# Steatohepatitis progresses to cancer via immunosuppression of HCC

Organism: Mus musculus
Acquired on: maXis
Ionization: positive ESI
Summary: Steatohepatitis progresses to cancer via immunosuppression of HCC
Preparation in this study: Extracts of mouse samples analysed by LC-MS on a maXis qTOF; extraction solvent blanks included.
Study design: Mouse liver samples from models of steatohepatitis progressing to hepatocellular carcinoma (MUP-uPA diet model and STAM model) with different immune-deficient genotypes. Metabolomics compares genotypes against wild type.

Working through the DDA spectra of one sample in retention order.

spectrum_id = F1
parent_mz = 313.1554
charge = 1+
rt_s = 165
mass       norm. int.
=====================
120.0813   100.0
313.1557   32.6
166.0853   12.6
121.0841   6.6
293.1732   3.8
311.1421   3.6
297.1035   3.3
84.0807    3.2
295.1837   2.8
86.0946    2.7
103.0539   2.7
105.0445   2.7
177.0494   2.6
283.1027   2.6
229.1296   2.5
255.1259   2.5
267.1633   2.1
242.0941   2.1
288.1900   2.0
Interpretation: [M+H]+ of C18H20N2O3: Phe-Phe, NC(Cc1ccccc1)C(=O)NC(Cc1ccccc1)C(=O)O, or an isomer much like it.
Chance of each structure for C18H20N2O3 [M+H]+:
Phe-Phe, NC(Cc1ccccc1)C(=O)NC(Cc1ccccc1)C(=O)O, p=0.90
not listed, p=0.10

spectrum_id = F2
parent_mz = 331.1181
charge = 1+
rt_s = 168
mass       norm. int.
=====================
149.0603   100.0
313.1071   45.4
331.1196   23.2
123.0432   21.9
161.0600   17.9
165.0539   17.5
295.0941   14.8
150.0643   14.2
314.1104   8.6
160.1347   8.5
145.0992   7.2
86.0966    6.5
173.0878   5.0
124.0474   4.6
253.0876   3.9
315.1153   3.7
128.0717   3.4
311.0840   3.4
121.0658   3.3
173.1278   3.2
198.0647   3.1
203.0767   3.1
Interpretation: C18H19O6+; most likely C18H18O6 as [M+H]+. No structure assigned. Class: Furanoid lignans.
Chance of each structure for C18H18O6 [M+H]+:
3,4-bis[(3,4-dihydroxyphenyl)methyl]oxolan-2-one, O=C1OCC(Cc2ccc(O)c(O)c2)C1Cc1ccc(O)c(O)c1, p=0.13
O=C1OCC(Cc2cc(O)cc(O)c2)C1Cc1cc(O)cc(O)c1 (in silico), p=0.06
not listed, p=0.81

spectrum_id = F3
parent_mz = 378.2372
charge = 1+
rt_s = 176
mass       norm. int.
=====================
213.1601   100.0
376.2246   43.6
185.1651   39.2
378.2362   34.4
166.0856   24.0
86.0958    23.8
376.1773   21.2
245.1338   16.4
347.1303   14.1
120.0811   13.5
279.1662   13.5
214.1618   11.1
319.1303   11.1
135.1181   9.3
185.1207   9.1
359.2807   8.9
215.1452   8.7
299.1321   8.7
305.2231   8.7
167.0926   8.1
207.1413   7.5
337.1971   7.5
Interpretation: C20H32N3O4+; most likely C20H31N3O4 as [M+H]+. No structure assigned.
Chance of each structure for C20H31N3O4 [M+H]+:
Leu-Val-Phe, CC(C)CC(N)C(=O)NC(C(=O)NC(Cc1ccccc1)C(=O)O)C(C)C, p=0.15
Ile-Val-Phe, CCC(C)C(N)C(=O)NC(C(=O)NC(Cc1ccccc1)C(=O)O)C(C)C, p=0.08
Val-Ile-Phe, CCC(C)C(NC(=O)C(N)C(C)C)C(=O)NC(Cc1ccccc1)C(=O)O, p=0.05
Val-Leu-Phe, CC(C)CC(NC(=O)C(N)C(C)C)C(=O)NC(Cc1ccccc1)C(=O)O, p=0.04
not listed, p=0.68

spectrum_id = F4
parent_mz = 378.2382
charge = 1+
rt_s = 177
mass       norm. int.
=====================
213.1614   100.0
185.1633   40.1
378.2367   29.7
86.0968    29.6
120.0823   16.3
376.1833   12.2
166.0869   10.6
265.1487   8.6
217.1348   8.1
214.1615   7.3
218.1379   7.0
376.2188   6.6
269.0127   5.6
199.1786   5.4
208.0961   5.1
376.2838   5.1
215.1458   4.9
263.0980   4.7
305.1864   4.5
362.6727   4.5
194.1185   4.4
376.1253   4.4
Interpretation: C20H32N3O4+; most likely C20H31N3O4 as [M+H]+. No structure assigned.
Chance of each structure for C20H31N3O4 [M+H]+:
Leu-Val-Phe, CC(C)CC(N)C(=O)NC(C(=O)NC(Cc1ccccc1)C(=O)O)C(C)C, p=0.15
Ile-Val-Phe, CCC(C)C(N)C(=O)NC(C(=O)NC(Cc1ccccc1)C(=O)O)C(C)C, p=0.08
Val-Ile-Phe, CCC(C)C(NC(=O)C(N)C(C)C)C(=O)NC(Cc1ccccc1)C(=O)O, p=0.05
Val-Leu-Phe, CC(C)CC(NC(=O)C(N)C(C)C)C(=O)NC(Cc1ccccc1)C(=O)O, p=0.04
not listed, p=0.68

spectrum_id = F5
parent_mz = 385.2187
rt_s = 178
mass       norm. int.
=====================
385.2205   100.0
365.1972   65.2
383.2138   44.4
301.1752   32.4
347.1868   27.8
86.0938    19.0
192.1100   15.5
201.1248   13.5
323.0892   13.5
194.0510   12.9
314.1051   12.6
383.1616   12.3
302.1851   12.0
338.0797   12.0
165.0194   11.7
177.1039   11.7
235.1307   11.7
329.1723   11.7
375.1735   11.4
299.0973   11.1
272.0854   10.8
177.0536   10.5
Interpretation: No annotation.

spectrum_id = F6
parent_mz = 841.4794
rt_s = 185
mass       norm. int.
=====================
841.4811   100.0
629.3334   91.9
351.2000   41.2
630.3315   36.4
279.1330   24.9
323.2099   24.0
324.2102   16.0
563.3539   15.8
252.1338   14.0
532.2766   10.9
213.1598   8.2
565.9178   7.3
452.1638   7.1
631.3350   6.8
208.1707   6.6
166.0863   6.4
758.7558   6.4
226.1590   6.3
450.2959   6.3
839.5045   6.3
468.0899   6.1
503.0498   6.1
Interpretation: No confident match or formula.

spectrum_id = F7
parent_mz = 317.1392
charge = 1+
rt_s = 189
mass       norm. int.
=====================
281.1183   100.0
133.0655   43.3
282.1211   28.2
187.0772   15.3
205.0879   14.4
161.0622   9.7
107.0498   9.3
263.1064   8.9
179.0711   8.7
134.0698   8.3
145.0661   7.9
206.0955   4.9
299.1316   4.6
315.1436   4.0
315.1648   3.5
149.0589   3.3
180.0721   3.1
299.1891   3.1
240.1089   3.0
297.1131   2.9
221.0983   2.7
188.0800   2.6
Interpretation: C18H21O5+; most likely C18H20O5 as [M+H]+. No structure assigned.

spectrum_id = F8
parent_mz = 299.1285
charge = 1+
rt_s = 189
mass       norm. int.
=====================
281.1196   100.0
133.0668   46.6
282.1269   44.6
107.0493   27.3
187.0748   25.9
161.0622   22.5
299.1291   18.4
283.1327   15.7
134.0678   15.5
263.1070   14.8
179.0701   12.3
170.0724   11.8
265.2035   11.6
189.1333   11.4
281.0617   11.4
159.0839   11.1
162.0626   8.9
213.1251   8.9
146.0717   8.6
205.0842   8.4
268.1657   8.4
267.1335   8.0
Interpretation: The ion is C18H19O4+.
Chance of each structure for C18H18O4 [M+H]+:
Enterolactone, O=C1OCC(Cc2cccc(O)c2)C1Cc1cccc(O)c1, p=0.25
not listed, p=0.75

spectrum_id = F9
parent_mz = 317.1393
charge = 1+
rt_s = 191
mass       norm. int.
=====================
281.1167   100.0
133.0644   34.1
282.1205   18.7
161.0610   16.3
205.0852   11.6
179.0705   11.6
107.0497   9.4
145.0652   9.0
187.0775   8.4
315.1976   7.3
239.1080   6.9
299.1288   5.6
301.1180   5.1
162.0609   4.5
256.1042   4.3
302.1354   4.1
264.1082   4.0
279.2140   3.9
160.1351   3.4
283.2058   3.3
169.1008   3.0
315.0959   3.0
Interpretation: C18H21O5+; most likely C18H20O5 as [M+H]+. No structure assigned.

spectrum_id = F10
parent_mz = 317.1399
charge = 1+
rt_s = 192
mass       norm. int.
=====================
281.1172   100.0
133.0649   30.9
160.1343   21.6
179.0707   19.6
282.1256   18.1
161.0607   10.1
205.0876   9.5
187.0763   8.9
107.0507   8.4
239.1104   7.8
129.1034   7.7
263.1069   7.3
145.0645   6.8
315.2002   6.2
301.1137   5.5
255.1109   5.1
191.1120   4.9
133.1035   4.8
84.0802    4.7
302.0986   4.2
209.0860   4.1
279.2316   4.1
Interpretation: C18H21O5+; most likely C18H20O5 as [M+H]+. No structure assigned.

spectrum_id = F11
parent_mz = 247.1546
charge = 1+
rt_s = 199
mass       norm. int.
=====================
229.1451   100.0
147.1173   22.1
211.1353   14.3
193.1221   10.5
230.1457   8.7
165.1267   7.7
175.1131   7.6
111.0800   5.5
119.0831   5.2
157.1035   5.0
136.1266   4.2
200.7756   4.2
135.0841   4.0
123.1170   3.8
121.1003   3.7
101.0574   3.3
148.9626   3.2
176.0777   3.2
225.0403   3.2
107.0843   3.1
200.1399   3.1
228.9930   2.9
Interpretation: C12H23O5+; most likely C12H22O5 as [M+H]+. No structure assigned.
Chance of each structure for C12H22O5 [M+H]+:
3-hydroxydodecanedioic acid, O=C(O)CCCCCCCCC(O)CC(=O)O, p=0.30
6-hydroxydodecanedioic acid, O=C(O)CCCCCC(O)CCCCC(=O)O, p=0.05
5-hydroxydodecanedioic acid, O=C(O)CCCCCCC(O)CCCC(=O)O, p=0.05
4-hydroxydodecanedioic acid, O=C(O)CCCCCCCC(O)CCC(=O)O (in silico), p=0.05
not listed, p=0.55

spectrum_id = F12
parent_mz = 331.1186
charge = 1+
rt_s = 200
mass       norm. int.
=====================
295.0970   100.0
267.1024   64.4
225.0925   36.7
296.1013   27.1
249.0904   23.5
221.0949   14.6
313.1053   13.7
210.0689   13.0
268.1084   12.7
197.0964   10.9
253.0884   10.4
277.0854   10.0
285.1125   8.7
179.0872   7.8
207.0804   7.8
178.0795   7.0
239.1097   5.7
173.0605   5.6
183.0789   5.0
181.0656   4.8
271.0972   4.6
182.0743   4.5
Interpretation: The ion is C18H19O6+.

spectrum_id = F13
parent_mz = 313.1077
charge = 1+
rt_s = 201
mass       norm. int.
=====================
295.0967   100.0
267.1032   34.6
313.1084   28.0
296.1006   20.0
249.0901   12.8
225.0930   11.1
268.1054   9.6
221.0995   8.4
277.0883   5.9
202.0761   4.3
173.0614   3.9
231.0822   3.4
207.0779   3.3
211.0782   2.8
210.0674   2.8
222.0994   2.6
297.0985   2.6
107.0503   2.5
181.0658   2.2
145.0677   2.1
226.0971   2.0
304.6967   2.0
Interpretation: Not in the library, but it fragments like Hydrangenol (O=C1OC(c2ccc(O)cc2)Cc2cccc(O)c21) offset by +56.0262 = +C3H4O. 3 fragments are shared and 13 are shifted. Likely C18H16O5, observed as [M+H]+. The link is tentative.

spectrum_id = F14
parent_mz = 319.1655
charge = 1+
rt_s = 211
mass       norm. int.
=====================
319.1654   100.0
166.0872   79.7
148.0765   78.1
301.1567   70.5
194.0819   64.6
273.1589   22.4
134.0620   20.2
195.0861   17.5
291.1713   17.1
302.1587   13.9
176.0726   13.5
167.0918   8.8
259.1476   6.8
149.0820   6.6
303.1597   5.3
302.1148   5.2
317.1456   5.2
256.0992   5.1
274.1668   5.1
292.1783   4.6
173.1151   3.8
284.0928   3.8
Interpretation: C17H23N2O4+; most likely C17H22N2O4 as [M+H]+. No structure assigned.

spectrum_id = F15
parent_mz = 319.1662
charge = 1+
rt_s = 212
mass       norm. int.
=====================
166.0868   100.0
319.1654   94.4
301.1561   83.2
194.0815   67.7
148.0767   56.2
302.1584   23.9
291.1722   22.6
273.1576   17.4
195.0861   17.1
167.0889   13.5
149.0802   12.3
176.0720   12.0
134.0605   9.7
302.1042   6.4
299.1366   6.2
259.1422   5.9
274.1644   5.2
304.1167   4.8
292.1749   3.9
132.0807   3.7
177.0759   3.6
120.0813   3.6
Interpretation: C17H23N2O4+; most likely C17H22N2O4 as [M+H]+. No structure assigned.

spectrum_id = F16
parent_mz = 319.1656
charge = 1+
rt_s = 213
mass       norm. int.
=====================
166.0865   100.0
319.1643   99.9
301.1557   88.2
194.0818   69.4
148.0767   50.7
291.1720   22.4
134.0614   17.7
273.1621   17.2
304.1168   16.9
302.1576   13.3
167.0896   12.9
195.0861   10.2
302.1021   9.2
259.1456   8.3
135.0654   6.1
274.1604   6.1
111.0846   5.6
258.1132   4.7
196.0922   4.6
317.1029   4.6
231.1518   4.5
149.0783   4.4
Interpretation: C17H23N2O4+; most likely C17H22N2O4 as [M+H]+. No structure assigned.

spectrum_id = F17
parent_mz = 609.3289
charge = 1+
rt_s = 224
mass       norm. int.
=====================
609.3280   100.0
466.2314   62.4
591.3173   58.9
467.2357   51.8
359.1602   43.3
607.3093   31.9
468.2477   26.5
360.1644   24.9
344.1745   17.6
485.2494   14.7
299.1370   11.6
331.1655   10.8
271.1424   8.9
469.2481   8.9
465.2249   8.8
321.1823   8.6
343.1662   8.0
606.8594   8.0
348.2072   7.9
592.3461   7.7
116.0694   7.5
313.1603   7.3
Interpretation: C33H45N4O7+; most likely C33H44N4O7 as [M+H]+. No structure assigned. Class: Tetrapyrroles and derivatives.

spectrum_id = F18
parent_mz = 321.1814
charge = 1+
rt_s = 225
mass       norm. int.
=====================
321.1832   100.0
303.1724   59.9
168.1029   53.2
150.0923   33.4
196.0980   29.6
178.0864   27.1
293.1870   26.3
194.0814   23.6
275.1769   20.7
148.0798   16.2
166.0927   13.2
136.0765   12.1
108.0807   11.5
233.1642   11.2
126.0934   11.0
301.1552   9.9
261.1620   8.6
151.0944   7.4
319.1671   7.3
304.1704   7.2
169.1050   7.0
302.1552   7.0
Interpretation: C17H25N2O4+; most likely C17H24N2O4 as [M+H]+. No structure assigned.

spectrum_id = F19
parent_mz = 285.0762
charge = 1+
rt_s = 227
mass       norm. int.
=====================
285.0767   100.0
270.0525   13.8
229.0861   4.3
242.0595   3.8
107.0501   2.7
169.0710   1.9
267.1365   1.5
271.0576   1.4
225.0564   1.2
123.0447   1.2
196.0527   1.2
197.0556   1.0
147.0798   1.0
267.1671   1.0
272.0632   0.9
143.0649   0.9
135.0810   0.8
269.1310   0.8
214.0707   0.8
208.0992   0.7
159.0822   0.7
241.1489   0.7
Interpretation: C16H13O5+; most likely C16H12O5 as [M+H]+. No structure assigned.
Chance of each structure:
Glycitein, COc1cc2c(=O)c(-c3ccc(O)cc3)coc2cc1O as [M+H]+, p=0.07
biochanin A, COc1ccc(-c2coc3cc(O)cc(O)c3c2=O)cc1 as [M+H]+, p=0.04
2-(3-hydroxy-4-methoxyphenyl)chromenylium-5,7-diol, COc1ccc(-c2ccc3c(O)cc(O)cc3[o+]2)cc1O as [M]+, p=0.04
Physcion, COc1cc(O)c2c(c1)C(=O)c1cc(C)cc(O)c1C2=O as [M+H]+, p=0.03
not listed, p=0.82

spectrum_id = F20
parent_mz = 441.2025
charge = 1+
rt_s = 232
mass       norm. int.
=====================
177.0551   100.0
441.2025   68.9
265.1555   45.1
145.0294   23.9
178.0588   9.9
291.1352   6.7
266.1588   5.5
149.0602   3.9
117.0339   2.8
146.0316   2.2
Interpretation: Diferuloyl putrescine, C24H28N2O6, [M+H]+, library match (level 2). SMILES COc1cc(C=CC(=O)NCCCCNC(=O)C=Cc2ccc(O)c(OC)c2)ccc1O

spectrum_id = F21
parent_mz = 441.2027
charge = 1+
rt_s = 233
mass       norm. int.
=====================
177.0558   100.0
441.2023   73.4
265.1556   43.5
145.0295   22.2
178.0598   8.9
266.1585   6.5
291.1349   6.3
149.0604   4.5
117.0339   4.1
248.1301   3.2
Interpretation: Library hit: Diferuloyl putrescine; C24H28N2O6; [M+H]+; COc1cc(C=CC(=O)NCCCCNC(=O)C=Cc2ccc(O)c(OC)c2)ccc1O.

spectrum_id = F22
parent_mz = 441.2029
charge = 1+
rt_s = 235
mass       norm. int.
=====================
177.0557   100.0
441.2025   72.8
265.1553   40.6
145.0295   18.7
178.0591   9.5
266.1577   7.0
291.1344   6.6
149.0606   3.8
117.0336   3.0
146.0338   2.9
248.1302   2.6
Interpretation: Putatively Diferuloyl putrescine (C24H28N2O6, [M+H]+): COc1cc(C=CC(=O)NCCCCNC(=O)C=Cc2ccc(O)c(OC)c2)ccc1O

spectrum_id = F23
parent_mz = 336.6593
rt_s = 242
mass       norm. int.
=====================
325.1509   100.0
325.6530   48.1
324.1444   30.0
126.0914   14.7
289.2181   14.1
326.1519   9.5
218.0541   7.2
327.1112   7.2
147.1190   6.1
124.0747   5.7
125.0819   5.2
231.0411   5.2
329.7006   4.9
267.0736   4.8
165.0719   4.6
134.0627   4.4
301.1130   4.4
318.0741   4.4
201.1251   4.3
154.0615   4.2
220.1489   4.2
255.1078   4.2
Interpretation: Unknown.

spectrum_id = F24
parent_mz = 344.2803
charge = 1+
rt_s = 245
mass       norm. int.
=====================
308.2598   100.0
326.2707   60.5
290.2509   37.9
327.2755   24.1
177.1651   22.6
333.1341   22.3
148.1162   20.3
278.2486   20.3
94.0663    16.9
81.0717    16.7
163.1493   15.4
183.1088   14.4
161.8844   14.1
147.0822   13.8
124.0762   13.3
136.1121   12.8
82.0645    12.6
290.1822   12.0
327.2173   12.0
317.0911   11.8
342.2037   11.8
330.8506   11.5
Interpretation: The ion is C19H38NO4+.

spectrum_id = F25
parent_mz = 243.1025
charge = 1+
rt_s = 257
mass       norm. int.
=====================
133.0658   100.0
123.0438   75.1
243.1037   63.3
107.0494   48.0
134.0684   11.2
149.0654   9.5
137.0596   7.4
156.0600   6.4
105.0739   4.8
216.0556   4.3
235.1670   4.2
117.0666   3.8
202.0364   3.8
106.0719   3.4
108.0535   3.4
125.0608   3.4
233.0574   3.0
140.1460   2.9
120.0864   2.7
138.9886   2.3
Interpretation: [M+H]+, C15H14O3, Oc1ccc(C2COc3cc(O)ccc3C2)cc1, Equol [level 2]
